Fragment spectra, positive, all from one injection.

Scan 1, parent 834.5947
492.477:100[C32H62NO2+] 236.236:53[C16H30N+] 264.267:46[C18H34N+] 816.584:42[C44H82NO12+ (H2O lost)] 493.482:38 817.586:24 510.491:16[C32H64NO3+] 511.487:16 474.467:15[C32H60NO+] 237.238:12 494.483:12 265.270:12 818.610:8 834.595:6[C44H84NO13+ precursor]
Annotation: C44H84NO13+; most likely C44H83NO13 as [M+H]+. No structure assigned. Estimated probability 0.97. Eluted at 344 s.

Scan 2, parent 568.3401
184.074:100 568.336:83[C30H51NO7P+ precursor] 104.107:78[C5H14NO+] 566.321:54 507.248:15 508.246:10 458.096:9 155.141:9[C10H19O+] 84.965:8 508.082:8 516.729:8 550.318:8 515.328:7 86.096:7[C5H12N+]
Annotation: Lipid: LPC 22:6 (C30H50NO7P, [M+H]+). Eluted at 255 s.

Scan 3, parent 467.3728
431.354:100[C28H47O3+ (2 H2O lost)] 413.343:45[C28H45O2+ (3 H2O lost)] 449.363:40[C28H49O4+ (H2O lost)] 432.355:38 403.360:35[C27H47O2+ (CH2O2 + H2O lost)] 389.345:25 371.331:21[C26H43O+ (C2H8O4 lost)] 279.230:19[C18H31O2+] 465.354:16 467.373:14[C28H51O5+ precursor] 414.343:13 450.370:13 429.339:10 291.234:9
Annotation: Ion formula probably C28H51O5+. Estimated probability 0.78. Eluted at 307 s.

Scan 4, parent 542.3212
542.322:100[C26H50NNaO7P+ precursor] 184.072:71 483.247:70[C23H41NaO7P+ (C3H9N lost)] 104.107:64[C5H14NO+] 484.253:20 146.983:15[C4H4O4P+] 337.277:9 526.331:9 527.325:7 539.309:6 479.194:6 185.083:4 540.324:4 121.104:4
Annotation: Composition C26H50NNaO7P+; not identified further. Estimated probability 0.99. Eluted at 255 s.

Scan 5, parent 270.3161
270.317:100[C18H40N+ precursor] 186.222:12[C12H28N+ (C6H12 lost)] 254.251:4 141.954:2 251.195:1
Annotation: Composition C18H40N+; not identified further. May be an in-source fragment. Estimated probability 0.92. Eluted at 252 s.

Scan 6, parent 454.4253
436.416:100[C28H54NO2+ (H2O lost)] 437.419:37 184.131:35[C10H18NO2+] 166.125:31 270.316:23[C18H40N+] 138.130:15 417.372:15 413.269:15 451.393:10 185.133:9 414.273:8 452.371:8 418.350:8 166.087:7
Annotation: Composition C28H56NO3+; not identified further. Estimated probability 0.95. Eluted at 353 s.

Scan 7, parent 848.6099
506.495:100[C33H64NO2+] 250.253:99[C17H32N+] 830.598:43[C45H84NO12+ (H2O lost)] 831.598:34 507.498:31 524.501:28[C33H66NO3+] 488.485:24[C33H62NO+] 265.273:21 264.268:17[C18H34N+] 525.509:12 508.495:12 476.490:11 477.485:10 251.260:10
Annotation: C45H86NO13+; most likely C45H85NO13 as [M+H]+. No structure assigned. Estimated probability 0.97. Eluted at 355 s.

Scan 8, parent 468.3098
468.312:100[C22H47NO7P+ precursor] 184.073:72[C5H15NO4P+] 104.106:20[C5H14NO+] 347.172:9 450.311:7 329.268:6[C19H37O4+] 441.772:6 386.880:6 236.841:5 285.230:5 451.141:5 348.834:5 451.295:4 429.006:4
Annotation: lysophosphatidylcholine; LPC 14:0; C22H46NO7P; [M+H]+. Branching and the place of the chain on the backbone are not determined. Eluted at 242 s.

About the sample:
Sample origin: Homo sapiens
MS platform: maXis
Project: DrugMetabolism
Repository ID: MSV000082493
